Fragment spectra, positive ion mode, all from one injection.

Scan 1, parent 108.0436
50.014/100.0
51.022/91.2 C4H3+ loss of C2H3NO
52.018/21.7
53.037/62.0 C4H5+ loss of C2HNO
53.995/70.6
54.029/6.4
55.934/22.4
62.013/48.3
63.019/25.6
64.017/28.2 C4H2N+ loss of C2H4O
68.013/25.4 C3H2NO+ loss of C3H4
75.005/16.5
76.020/18.1
80.046/32.4
Interpretation: Ion C6H6NO+, likely [M+H]+ of C6H5NO; structure open. Eluted at 0.4 min.
Ranked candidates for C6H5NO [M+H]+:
  5-methylidenepyridin-2-one, C=C1C=CC(=O)N=C1, p=0.05
  C=CC=CC(=O)C#N (in silico), p=0.03
  3-methylidenepyridin-2-one, C=C1C=CC=NC1=O, p=0.03
  none of these, p=0.89

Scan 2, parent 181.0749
50.013/19.8
51.023/79.6 C4H3+
52.025/10.5
54.034/11.0 C3H4N+
55.054/9.5
63.023/24.5 C5H3+
70.065/10.5
74.014/16.9
75.024/49.0
77.038/100.0 C6H5+
78.042/14.1
89.037/23.1 C7H5+ loss of C5H4N2
101.038/17.2 C8H5+ loss of C4H4N2
102.047/12.0
109.009/9.9
126.044/18.8
127.051/19.0
140.044/12.1
Interpretation: The ion is C12H9N2+. Eluted at 1.1 min.

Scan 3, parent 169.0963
53.037/10.1 C4H5+
54.035/23.0 C3H4N+
55.017/16.1 C3H3O+
67.039/21.7
68.048/24.1 C4H6N+
70.044/9.5
70.065/100.0 C4H8N+ loss of C4H5NO2
80.046/11.9
81.051/24.8
141.055/12.8
Interpretation: Ion C8H13N2O2+, likely [M+H]+ of C8H12N2O2; structure open. Eluted at 0.7 min.

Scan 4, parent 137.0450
53.014/100.0 C2HN2+ loss of C3H4N2O
55.028/78.3 C2H3N2+ loss of C3H2N2O
55.931/62.4
65.010/39.0
Interpretation: Ion C5H5N4O+, likely [M+H]+ of C5H4N4O; structure open. Eluted at 0.5 min.
Ranked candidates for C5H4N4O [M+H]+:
  Hypoxanthine, Oc1ncnc2nc[nH]c12, p=0.21
  8H-purin-2-ol, Oc1ncc2c(n1)=NCN=2, p=0.18
  Allopurinol, Oc1ncnc2n[nH]cc12, p=0.12
  3H-[1,2,4]triazolo[1,5-c]pyrimidin-7-one, O=c1cc2nc[nH]n2cn1, p=0.07
  7,9-dihydropurin-8-one, O=c1[nH]c2cncnc2[nH]1, p=0.04
  none of these, p=0.38

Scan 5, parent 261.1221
51.020/18.0
53.037/17.6 C4H5+
55.017/7.0 C3H3O+
58.027/6.4
65.039/18.2 C5H5+
66.043/9.2
68.047/17.5
70.064/100.0 C4H8N+
72.064/4.7
77.039/83.0 C6H5+
78.044/5.9
79.052/9.1
90.044/6.8
91.053/32.8 C7H7+
107.048/55.0 C7H7O+
108.080/4.6 C7H10N+
109.071/10.3
164.046/5.4
Interpretation: cyclo(tyrosyl-prolyl), O=C1NC(Cc2ccc(O)cc2)C(=O)N2CCCC12 or a close isomer (C14H16N2O3, [M+H]+). Eluted at 1.0 min.
Ranked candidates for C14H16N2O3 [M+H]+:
  cyclo(tyrosyl-prolyl), O=C1NC(Cc2ccc(O)cc2)C(=O)N2CCCC12, p=0.91
  none of these, p=0.09

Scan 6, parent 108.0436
50.014/78.7
51.021/62.5 C4H3+ loss of C2H3NO
52.017/28.0 C3H2N+ loss of C3H4O
53.012/16.7
53.037/89.1 C4H5+ loss of C2HNO
53.998/100.0 C2NO+ loss of C4H6
54.031/13.9
62.015/24.8
63.010/11.1
64.028/48.7
67.041/12.9
68.011/57.1
69.014/12.6
75.015/19.0
80.051/28.6
Interpretation: The ion is C6H6NO+. Eluted at 0.4 min.

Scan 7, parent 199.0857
50.015/9.9
51.022/49.0 C4H3+
52.026/13.9
74.015/8.1
75.022/34.0
76.015/9.0
76.029/15.6
77.038/100.0 C6H5+
78.041/8.3
88.026/8.1
90.047/10.6
101.038/27.9 C8H5+ loss of C4H6N2O
102.040/7.7
113.038/9.0 C9H5+ loss of C3H6N2O
125.041/10.3
126.045/25.8
127.054/14.4 C10H7+ loss of C2H4N2O
128.053/11.8
Interpretation: Ion C12H11N2O+, likely [M+H]+ of C12H10N2O; structure open. Eluted at 1.1 min.

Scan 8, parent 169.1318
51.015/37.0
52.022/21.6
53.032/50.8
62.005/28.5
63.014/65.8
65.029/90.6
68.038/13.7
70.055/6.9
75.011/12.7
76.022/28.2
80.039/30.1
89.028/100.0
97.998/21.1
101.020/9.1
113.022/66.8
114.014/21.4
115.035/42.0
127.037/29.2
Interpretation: No confident match or formula. Eluted at 1.1 min.

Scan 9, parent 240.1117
53.037/13.5 C4H5+
55.017/11.4 C3H3O+
65.040/19.1 C5H5+
77.040/14.9 C6H5+
80.046/9.7
82.060/8.4
89.036/11.2
101.036/9.1
104.045/7.9
114.045/10.7
115.053/100.0 C9H7+
116.053/16.6
117.053/15.2
127.048/15.7
133.045/7.4
140.047/39.0
168.063/30.7
169.071/10.3
Interpretation: The ion is C14H14N3O+. Another ion of the same compound would help confirm this. Eluted at 1.1 min.

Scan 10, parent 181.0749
51.022/83.6 C4H3+
52.029/5.6
62.014/14.9
63.021/13.4
64.024/11.9
74.015/20.9
75.022/40.5
76.025/11.1
77.038/100.0 C6H5+
78.039/6.0
88.026/11.6
89.040/13.1
98.017/7.4
99.020/6.3
101.037/8.8 C8H5+ loss of C4H4N2
113.039/8.1 C9H5+ loss of C3H4N2
127.048/5.9
141.053/6.7
Interpretation: The ion is C12H9N2+. Eluted at 1.1 min.

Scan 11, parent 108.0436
50.014/86.8
51.021/83.7 C4H3+ loss of C2H3NO
53.014/21.9
53.037/100.0 C4H5+ loss of C2HNO
53.938/10.8
53.996/61.9 C2NO+ loss of C4H6
54.034/10.0 C3H4N+ loss of C3H2O
54.939/19.2
55.934/80.4
62.014/37.3
63.024/32.1 C5H3+ loss of CH3NO
64.016/29.5 C4H2N+ loss of C2H4O
65.027/14.7
65.939/17.8
67.014/34.3
67.038/29.5
75.008/33.7
80.046/21.9
Interpretation: The ion is C6H6NO+. Eluted at 0.4 min.

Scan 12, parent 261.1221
51.022/9.4 C4H3+
53.037/8.7 C4H5+
55.017/18.9 C3H3O+
56.932/4.1
64.028/4.8
65.038/4.9 C5H5+
66.040/9.8
68.048/7.3 C4H6N+
70.065/59.1 C4H8N+
77.038/100.0 C6H5+
78.044/7.7
79.053/8.3 C6H7+
91.054/27.1 C7H7+
92.053/6.1
94.039/3.9
106.063/4.0
107.046/39.0
141.839/5.1
Interpretation: cyclo(tyrosyl-prolyl), O=C1NC(Cc2ccc(O)cc2)C(=O)N2CCCC12 or a close isomer (C14H16N2O3, [M+H]+). Eluted at 1.0 min.
Ranked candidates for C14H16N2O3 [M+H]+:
  cyclo(tyrosyl-prolyl), O=C1NC(Cc2ccc(O)cc2)C(=O)N2CCCC12, p=0.90
  none of these, p=0.10

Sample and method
Sample origin: Antarctic bacteria
Acquired on: Agilent QTOF
Preparation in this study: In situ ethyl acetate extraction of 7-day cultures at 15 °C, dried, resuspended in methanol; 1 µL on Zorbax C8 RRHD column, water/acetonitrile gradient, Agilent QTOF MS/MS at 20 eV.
Run details: medium: M2
Dataset: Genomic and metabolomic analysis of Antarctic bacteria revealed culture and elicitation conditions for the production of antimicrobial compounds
